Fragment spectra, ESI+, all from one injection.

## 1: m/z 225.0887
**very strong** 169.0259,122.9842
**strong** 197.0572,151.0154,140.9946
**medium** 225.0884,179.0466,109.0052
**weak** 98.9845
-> Ion C8H18O5P+, likely [M+H]+ of C8H17O5P; structure open. Class: Organic phosphonic acids and derivatives. tR 246 s.
Structure candidates for C8H17O5P [M+H]+, most likely first: 0.24 Triethyl phosphonoacetate, CCOC(=O)CP(=O)(OCC)OCC; 0.76 other
Peak assignments: 98.9845: H4O4P+; 109.0052: C2H6O3P+; 122.9842: C2H4O4P+; 140.9946: C2H6O5P+ loss of C6H12; 151.0154: C4H8O4P+ loss of C4H10O; 169.0259: C4H10O5P+ loss of C4H8; 179.0466: C6H12O4P+ loss of C2H6O; 197.0572: C6H14O5P+ loss of C2H4; 225.0884: C8H18O5P+ precursor

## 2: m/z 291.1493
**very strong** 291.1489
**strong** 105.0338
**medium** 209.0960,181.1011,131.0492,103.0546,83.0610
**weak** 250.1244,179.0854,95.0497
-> Ion C19H19N2O+, likely [M+H]+ of C19H18N2O; structure open. tR 248 s.
Peak assignments: 83.0610: C4H7N2+; 103.0546: C8H7+; 105.0338: C7H5O+; 131.0492: C9H7O+; 179.0854: C14H11+; 181.1011: C14H13+; 209.0960: C15H13O+ loss of C4H6N2; 291.1489: C19H19N2O+ precursor

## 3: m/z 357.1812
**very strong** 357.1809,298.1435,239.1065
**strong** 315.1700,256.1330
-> Ion C20H25N2O4+, likely [M+H]+ of C20H24N2O4; structure open. Class: Phenols. tR 252 s.
Structure candidates for C20H24N2O4 [M+H]+, most likely first: 0.23 CC(=O)NCCc1ccc(O)c(-c2cc(CCNC(C)=O)ccc2O)c1; 0.06 CC(=O)NCCc1ccc(O)cc1-c1cc(O)ccc1CCNC(C)=O (in silico); 0.71 other
Peak assignments: 239.1065: C16H15O2+; 256.1330: C16H18NO2+; 298.1435: C18H20NO3+ loss of C2H5NO; 315.1700: C18H23N2O3+ loss of C2H2O; 357.1809: C20H25N2O4+ precursor

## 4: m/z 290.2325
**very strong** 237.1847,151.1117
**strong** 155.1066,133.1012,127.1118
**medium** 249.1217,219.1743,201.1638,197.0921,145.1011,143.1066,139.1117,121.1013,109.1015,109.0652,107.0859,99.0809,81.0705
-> Ion C15H32NO4+, likely [M+NH4]+ of C15H28O4; structure open. tR 253 s.
Peak assignments: 81.0705: C6H9+; 99.0809: C6H11O+; 107.0859: C8H11+; 109.0652: C7H9O+; 109.1015: C8H13+; 121.1013: C9H13+; 127.1118: C8H15O+; 133.1012: C10H13+; 139.1117: C9H15O+; 143.1066: C8H15O2+; 145.1011: C11H13+; 151.1117: C10H15O+; 155.1066: C9H15O2+; 201.1638: C15H21+ loss of H11NO4; 219.1743: C15H23O+ loss of H9NO3; 237.1847: C15H25O2+ loss of 2 H2O + NH3

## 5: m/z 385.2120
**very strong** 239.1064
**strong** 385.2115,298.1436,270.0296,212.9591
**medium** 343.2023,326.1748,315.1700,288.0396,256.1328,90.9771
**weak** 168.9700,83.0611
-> Composition C22H29N2O4+; not identified further. tR 264 s.
Peak assignments: 239.1064: C16H15O2+; 256.1328: C16H18NO2+; 298.1436: C18H20NO3+ loss of C4H9NO; 315.1700: C18H23N2O3+ loss of C4H6O; 326.1748: C20H24NO3+ loss of C2H5NO; 343.2023: C20H27N2O3+ loss of C2H2O; 385.2115: C22H29N2O4+ precursor

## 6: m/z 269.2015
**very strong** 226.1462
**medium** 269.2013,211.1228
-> Ion C18H25N2+, likely [M+H]+ of C18H24N2; structure open. tR 265 s.
Structure candidates for C18H24N2 [M+H]+, most likely first: 0.22 4-N-phenyl-1-N,4-N-di(propan-2-yl)benzene-1,4-diamine, CC(C)Nc1ccc(N(c2ccccc2)C(C)C)cc1; 0.03 N-propan-2-yl-4-[4-(propan-2-ylamino)phenyl]aniline, CC(C)Nc1ccc(-c2ccc(NC(C)C)cc2)cc1; 0.75 other
Peak assignments: 211.1228: C14H15N2+ loss of C4H10; 226.1462: C15H18N2+•; 269.2013: C18H25N2+ precursor

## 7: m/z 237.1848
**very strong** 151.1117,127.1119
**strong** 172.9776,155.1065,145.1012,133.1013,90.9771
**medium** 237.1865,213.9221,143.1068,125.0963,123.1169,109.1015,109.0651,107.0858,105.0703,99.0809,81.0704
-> Composition C15H25O2+; not identified further. tR 267 s.
Peak assignments: 81.0704: C6H9+; 99.0809: C6H11O+; 105.0703: C8H9+; 107.0858: C8H11+; 109.0651: C7H9O+; 109.1015: C8H13+; 123.1169: C9H15+; 125.0963: C8H13O+; 127.1119: C8H15O+; 133.1013: C10H13+; 143.1068: C8H15O2+ loss of C7H10; 151.1117: C10H15O+ loss of C5H10O; 155.1065: C9H15O2+ loss of C6H10; 237.1865: C15H25O2+ precursor

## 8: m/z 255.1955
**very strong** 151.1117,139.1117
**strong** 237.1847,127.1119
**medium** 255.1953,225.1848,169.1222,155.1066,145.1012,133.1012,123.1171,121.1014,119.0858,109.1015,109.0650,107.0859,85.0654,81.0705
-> Composition C15H27O3+; not identified further. tR 273 s.
Peak assignments: 81.0705: C6H9+; 85.0654: C5H9O+; 107.0859: C8H11+; 109.0650: C7H9O+; 109.1015: C8H13+; 119.0858: C9H11+; 121.1014: C9H13+; 123.1171: C9H15+; 127.1119: C8H15O+; 133.1012: C10H13+; 139.1117: C9H15O+; 151.1117: C10H15O+; 155.1066: C9H15O2+; 169.1222: C10H17O2+ loss of C5H10O; 225.1848: C14H25O2+ loss of CH2O; 237.1847: C15H25O2+ loss of H2O; 255.1953: C15H27O3+ precursor

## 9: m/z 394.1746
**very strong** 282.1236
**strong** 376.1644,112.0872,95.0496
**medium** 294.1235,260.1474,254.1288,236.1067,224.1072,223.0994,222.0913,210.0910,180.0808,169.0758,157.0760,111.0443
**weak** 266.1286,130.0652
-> Ion C22H24N3O4+, likely [M+H]+ of C22H23N3O4; structure open. tR 273 s.
Peak assignments: 95.0496: C6H7O+; 111.0443: C6H7O2+; 112.0872: C5H10N3+; 130.0652: C9H8N+; 157.0760: C10H9N2+; 169.0758: C11H9N2+; 180.0808: C13H10N+; 210.0910: C14H12NO+; 222.0913: C15H12NO+; 223.0994: C15H13NO+•; 224.1072: C15H14NO+; 236.1067: C16H14NO+; 254.1288: C15H16N3O+; 266.1286: C16H16N3O+; 282.1236: C16H16N3O2+; 294.1235: C17H16N3O2+; 376.1644: C22H22N3O3+ loss of H2O

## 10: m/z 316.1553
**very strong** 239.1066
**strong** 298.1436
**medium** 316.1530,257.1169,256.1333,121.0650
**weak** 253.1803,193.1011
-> Composition C18H22NO4+; not identified further. tR 273 s.
Peak assignments: 121.0650: C8H9O+; 239.1066: C16H15O2+ loss of C2H7NO2; 256.1333: C16H18NO2+ loss of C2H4O2; 257.1169: C16H17O3+ loss of C2H5NO; 298.1436: C18H20NO3+ loss of H2O; 316.1530: C18H22NO4+ precursor

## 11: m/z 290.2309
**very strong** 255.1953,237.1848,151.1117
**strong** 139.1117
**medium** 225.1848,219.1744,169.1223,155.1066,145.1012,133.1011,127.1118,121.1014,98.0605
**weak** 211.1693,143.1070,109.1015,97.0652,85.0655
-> Ion C15H32NO4+, likely [M+NH4]+ of C15H28O4; structure open. tR 273 s.
Peak assignments: 85.0655: C5H9O+; 97.0652: C6H9O+; 109.1015: C8H13+; 121.1014: C9H13+; 127.1118: C8H15O+; 133.1011: C10H13+; 139.1117: C9H15O+; 143.1070: C8H15O2+; 145.1012: C11H13+; 151.1117: C10H15O+; 155.1066: C9H15O2+; 211.1693: C13H23O2+ loss of C2H9NO2; 219.1744: C15H23O+ loss of H9NO3; 225.1848: C14H25O2+ loss of CH7NO2; 237.1848: C15H25O2+ loss of 2 H2O + NH3; 255.1953: C15H27O3+ loss of H2O + NH3

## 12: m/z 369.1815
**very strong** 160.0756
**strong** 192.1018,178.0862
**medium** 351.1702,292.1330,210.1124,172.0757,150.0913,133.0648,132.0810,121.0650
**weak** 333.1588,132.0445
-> Ion C21H25N2O4+, likely [M+H]+ of C21H24N2O4; structure open. tR 275 s.
Peak assignments: 121.0650: C8H9O+; 132.0810: C9H10N+; 133.0648: C9H9O+; 150.0913: C9H12NO+; 160.0756: C10H10NO+; 172.0757: C11H10NO+; 178.0862: C10H12NO2+; 192.1018: C11H14NO2+; 210.1124: C11H16NO3+; 292.1330: C19H18NO2+ loss of C2H7NO2; 351.1702: C21H23N2O3+ loss of H2O

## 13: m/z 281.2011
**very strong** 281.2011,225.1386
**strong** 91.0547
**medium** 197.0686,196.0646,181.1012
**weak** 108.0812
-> Ion C19H25N2+, likely [M+H]+ of C19H24N2; structure open. tR 278 s.
Peak assignments: 91.0547: C7H7+; 181.1012: C14H13+; 225.1386: C15H17N2+ loss of C4H8; 281.2011: C19H25N2+ precursor

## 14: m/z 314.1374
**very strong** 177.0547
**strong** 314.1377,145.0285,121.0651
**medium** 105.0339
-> feruloyltyramine, C18H19NO4, [M+H]+, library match (level 2). SMILES COc1cc(C=CC(=O)NCCc2ccc(O)cc2)ccc1O. Class: Benzenoids / Phenols. tR 282 s.
Peak assignments: 121.0651: C8H9O+ (piece *CCc1ccc(O)cc1); 145.0285: C9H5O2+; 177.0547: C10H9O3+ feruloyl acylium; 314.1377: C18H20NO4+ precursor

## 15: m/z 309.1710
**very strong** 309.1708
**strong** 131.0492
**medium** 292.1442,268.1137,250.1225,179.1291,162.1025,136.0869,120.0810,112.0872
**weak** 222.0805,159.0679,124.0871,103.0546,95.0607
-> Ion C18H21N4O+, likely [M+H]+ of C18H20N4O; structure open. Class: Cinnamic acids and derivatives. tR 283 s.
Peak assignments: 103.0546: C8H7+; 112.0872: C5H10N3+; 120.0810: C8H10N+; 131.0492: C9H7O+; 136.0869: C7H10N3+; 162.1025: C9H12N3+; 179.1291: C9H15N4+; 250.1225: C17H16NO+ loss of CH5N3; 292.1442: C18H18N3O+ loss of NH3; 309.1708: C18H21N4O+ precursor

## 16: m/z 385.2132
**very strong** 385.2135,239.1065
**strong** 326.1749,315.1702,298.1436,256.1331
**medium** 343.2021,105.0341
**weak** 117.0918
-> Composition C22H29N2O4+; not identified further. tR 285 s.
Peak assignments: 105.0341: C7H5O+; 239.1065: C16H15O2+; 256.1331: C16H18NO2+; 298.1436: C18H20NO3+ loss of C4H9NO; 315.1702: C18H23N2O3+ loss of C4H6O; 326.1749: C20H24NO3+ loss of C2H5NO; 343.2021: C20H27N2O3+ loss of C2H2O; 385.2135: C22H29N2O4+ precursor

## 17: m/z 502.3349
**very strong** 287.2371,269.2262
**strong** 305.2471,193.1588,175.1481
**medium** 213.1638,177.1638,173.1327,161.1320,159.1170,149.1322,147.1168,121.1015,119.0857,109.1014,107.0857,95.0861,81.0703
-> Ion C26H48NO8+, likely [M+NH4]+ of C26H44O8; structure open. tR 286 s.
Structure candidates for C26H44O8 [M+NH4]+, most likely first: 0.27 C=C1C(OC2OC(CO)C(O)C(O)C2O)CC2C(C)(C)C(O)CCC2(C)C1CCC(C)=CCO; 0.06 C=C1CCC2C(C)(COC3OC(CO)C(O)C(O)C3O)CCCC2(C)C1CCC(=CCO)CO; 0.67 other
Peak assignments: 81.0703: C6H9+; 95.0861: C7H11+; 107.0857: C8H11+; 109.1014: C8H13+; 119.0857: C9H11+; 121.1015: C9H13+; 147.1168: C11H15+; 149.1322: C11H17+; 159.1170: C12H15+; 161.1320: C12H17+; 173.1327: C13H17+; 175.1481: C13H19+; 177.1638: C13H21+; 193.1588: C13H21O+; 213.1638: C16H21+; 269.2262: C20H29+; 305.2471: C20H33O2+

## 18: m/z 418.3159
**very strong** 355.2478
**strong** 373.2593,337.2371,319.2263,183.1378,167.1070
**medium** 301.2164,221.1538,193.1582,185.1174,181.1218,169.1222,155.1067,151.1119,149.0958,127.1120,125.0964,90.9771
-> Ion C22H44NO6+, likely [M+NH4]+ of C22H40O6; structure open. tR 291 s.
Peak assignments: 125.0964: C8H13O+; 127.1120: C8H15O+; 149.0958: C10H13O+; 151.1119: C10H15O+; 155.1067: C9H15O2+; 167.1070: C10H15O2+; 169.1222: C10H17O2+; 181.1218: C11H17O2+; 183.1378: C11H19O2+; 185.1174: C10H17O3+; 193.1582: C13H21O+; 221.1538: C14H21O2+; 301.2164: C20H29O2+; 319.2263: C20H31O3+ loss of C2H13NO3; 337.2371: C20H33O4+ loss of C2H11NO2; 355.2478: C20H35O5+ loss of C2H9NO; 373.2593: C20H37O6+ loss of C2H7N

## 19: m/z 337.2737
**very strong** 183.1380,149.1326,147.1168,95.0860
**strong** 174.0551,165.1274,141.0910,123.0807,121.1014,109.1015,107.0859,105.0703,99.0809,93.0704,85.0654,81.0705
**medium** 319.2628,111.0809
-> Composition C21H37O3+; not identified further. tR 296 s.
Peak assignments: 81.0705: C6H9+; 85.0654: C5H9O+; 93.0704: C7H9+; 95.0860: C7H11+; 99.0809: C6H11O+; 105.0703: C8H9+; 107.0859: C8H11+; 109.1015: C8H13+; 111.0809: C7H11O+; 121.1014: C9H13+; 123.0807: C8H11O+; 141.0910: C8H13O2+; 147.1168: C11H15+; 149.1326: C11H17+; 165.1274: C11H17O+; 183.1380: C11H19O2+; 319.2628: C21H35O2+ loss of H2O

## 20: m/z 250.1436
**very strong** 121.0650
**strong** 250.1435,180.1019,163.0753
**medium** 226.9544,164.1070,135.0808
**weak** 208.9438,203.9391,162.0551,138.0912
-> Composition C14H20NO3+; not identified further. tR 298 s.
Peak assignments: 121.0650: C8H9O+; 135.0808: C9H11O+; 138.0912: C8H12NO+; 163.0753: C10H11O2+ loss of C4H9NO; 164.1070: C10H14NO+ loss of C4H6O2; 180.1019: C10H14NO2+ loss of C4H6O; 250.1435: C14H20NO3+ precursor

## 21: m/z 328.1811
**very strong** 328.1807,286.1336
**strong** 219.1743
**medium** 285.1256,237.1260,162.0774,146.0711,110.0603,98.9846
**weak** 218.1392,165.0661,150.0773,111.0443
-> Unassigned. tR 303 s.

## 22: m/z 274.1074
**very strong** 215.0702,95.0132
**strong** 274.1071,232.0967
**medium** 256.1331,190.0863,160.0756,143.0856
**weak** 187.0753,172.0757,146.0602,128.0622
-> Composition C15H16NO4+; not identified further. tR 304 s.
Peak assignments: 95.0132: C5H3O2+; 143.0856: C11H11+; 146.0602: C9H8NO+; 160.0756: C10H10NO+; 187.0753: C12H11O2+ loss of C3H5NO2; 190.0863: C11H12NO2+ loss of C4H4O2; 215.0702: C13H11O3+ loss of C2H5NO; 232.0967: C13H14NO3+ loss of C2H2O; 274.1071: C15H16NO4+ precursor

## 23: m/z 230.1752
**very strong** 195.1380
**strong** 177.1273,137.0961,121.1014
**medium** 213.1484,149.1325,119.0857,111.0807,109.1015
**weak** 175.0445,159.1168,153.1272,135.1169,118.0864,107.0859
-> Ion C12H24NO3+, likely [M+NH4]+ of C12H20O3; structure open. Class: Lactones. tR 304 s.
Peak assignments: 109.1015: C8H13+; 111.0807: C7H11O+; 119.0857: C9H11+; 121.1014: C9H13+; 135.1169: C10H15+ loss of C2H9NO3; 137.0961: C9H13O+ loss of C3H11NO2; 149.1325: C11H17+ loss of CH7NO3; 177.1273: C12H17O+ loss of 2 H2O + NH3; 195.1380: C12H19O2+ loss of H2O + NH3; 213.1484: C12H21O3+ loss of NH3

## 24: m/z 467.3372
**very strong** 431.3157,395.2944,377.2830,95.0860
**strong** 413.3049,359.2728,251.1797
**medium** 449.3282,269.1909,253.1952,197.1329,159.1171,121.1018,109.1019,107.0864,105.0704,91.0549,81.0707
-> Composition C27H47O6+; not identified further. Class: Steroids and steroid derivatives. tR 304 s.
Peak assignments: 81.0707: C6H9+; 91.0549: C7H7+; 95.0860: C7H11+; 105.0704: C8H9+; 107.0864: C8H11+; 109.1019: C8H13+; 121.1018: C9H13+; 159.1171: C12H15+; 197.1329: C15H17+; 251.1797: C19H23+; 253.1952: C19H25+; 377.2830: C27H37O+ loss of H10O5; 395.2944: C27H39O2+ loss of H8O4; 413.3049: C27H41O3+ loss of 3 H2O; 431.3157: C27H43O4+ loss of 2 H2O; 449.3282: C27H45O5+ loss of H2O

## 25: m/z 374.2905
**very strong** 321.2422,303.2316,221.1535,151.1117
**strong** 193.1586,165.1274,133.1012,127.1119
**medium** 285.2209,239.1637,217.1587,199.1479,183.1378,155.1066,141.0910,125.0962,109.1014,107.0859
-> Ion C20H40NO5+, likely [M+NH4]+ of C20H36O5; structure open. Class: Prenol lipids. tR 308 s.
Peak assignments: 107.0859: C8H11+; 109.1014: C8H13+; 125.0962: C8H13O+; 127.1119: C8H15O+; 133.1012: C10H13+; 141.0910: C8H13O2+; 151.1117: C10H15O+; 155.1066: C9H15O2+; 165.1274: C11H17O+; 183.1378: C11H19O2+; 193.1586: C13H21O+; 199.1479: C15H19+; 285.2209: C20H29O+ loss of H11NO4; 303.2316: C20H31O2+ loss of H9NO3; 321.2422: C20H33O3+ loss of 2 H2O + NH3

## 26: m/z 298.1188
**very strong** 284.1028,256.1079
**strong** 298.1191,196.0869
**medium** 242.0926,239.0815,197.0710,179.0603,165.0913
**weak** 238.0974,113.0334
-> Ion C16H16N3O3+, likely [M+H]+ of C16H15N3O3; structure open. Class: Harmala alkaloids. tR 308 s.
Structure candidates for C16H15N3O3 [M+H]+, most likely first: 0.16 COC(=O)c1cc2c([nH]c3ccccc32)c(CNC(C)=O)n1 (in silico); 0.10 COC(=O)c1cc2c([nH]c3ccc(NC(C)=O)cc32)c(C)n1; 0.04 COC(=O)c1cc(C#CCNC(C)=O)c2cccc(N)c2n1; 0.70 other
Peak assignments: 165.0913: C10H13O2+; 179.0603: C12H7N2+; 196.0869: C12H10N3+; 197.0710: C12H9N2O+; 239.0815: C14H11N2O2+ loss of C2H5NO; 242.0926: C13H12N3O2+ loss of C3H4O; 256.1079: C14H14N3O2+ loss of C2H2O; 284.1028: C15H14N3O3+ loss of CH2; 298.1191: C16H16N3O3+ precursor

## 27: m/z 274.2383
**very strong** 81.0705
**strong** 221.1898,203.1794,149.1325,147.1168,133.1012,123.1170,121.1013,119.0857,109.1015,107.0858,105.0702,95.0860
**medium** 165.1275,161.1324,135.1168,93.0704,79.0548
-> Ion C15H32NO3+, likely [M+NH4]+ of C15H28O3; structure open. Class: Prenol lipids. tR 308 s.
Peak assignments: 79.0548: C6H7+; 81.0705: C6H9+; 93.0704: C7H9+; 95.0860: C7H11+; 105.0702: C8H9+; 107.0858: C8H11+; 109.1015: C8H13+; 119.0857: C9H11+; 121.1013: C9H13+; 123.1170: C9H15+; 133.1012: C10H13+; 135.1168: C10H15+; 147.1168: C11H15+; 149.1325: C11H17+; 161.1324: C12H17+; 203.1794: C15H23+ loss of H9NO3; 221.1898: C15H25O+ loss of 2 H2O + NH3

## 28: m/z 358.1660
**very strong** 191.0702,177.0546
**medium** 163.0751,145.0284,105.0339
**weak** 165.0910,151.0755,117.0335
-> Composition C20H24NO5+; not identified further. tR 309 s.
Peak assignments: 105.0339: C7H5O+; 145.0284: C9H5O2+; 151.0755: C9H11O2+; 163.0751: C10H11O2+; 177.0546: C10H9O3+; 191.0702: C11H11O3+

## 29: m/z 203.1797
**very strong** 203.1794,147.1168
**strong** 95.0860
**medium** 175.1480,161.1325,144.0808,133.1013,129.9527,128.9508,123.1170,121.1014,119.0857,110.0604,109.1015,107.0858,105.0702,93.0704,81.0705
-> Composition C15H23+; not identified further. Possibly an in-source product of scan 27. tR 310 s.
Peak assignments: 81.0705: C6H9+; 93.0704: C7H9+; 95.0860: C7H11+; 105.0702: C8H9+ loss of C7H14; 107.0858: C8H11+ loss of C7H12; 109.1015: C8H13+ loss of C7H10; 119.0857: C9H11+ loss of C6H12; 121.1014: C9H13+ loss of C6H10; 123.1170: C9H15+ loss of C6H8; 133.1013: C10H13+ loss of C5H10; 147.1168: C11H15+ loss of C4H8; 161.1325: C12H17+ loss of C3H6; 175.1480: C13H19+ loss of C2H4; 203.1794: C15H23+ precursor

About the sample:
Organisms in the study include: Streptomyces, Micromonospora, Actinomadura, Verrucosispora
MS platform: Q Exactive
Study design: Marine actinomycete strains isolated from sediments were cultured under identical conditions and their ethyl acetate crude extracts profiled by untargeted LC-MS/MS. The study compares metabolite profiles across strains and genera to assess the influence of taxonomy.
Material: bacterial culture crude extract
Extract: ethyl acetate
Time: 7 days
Strain: PTE-031
Method: Q Exactive, C18, positive mode
Medium: medium A1
Study: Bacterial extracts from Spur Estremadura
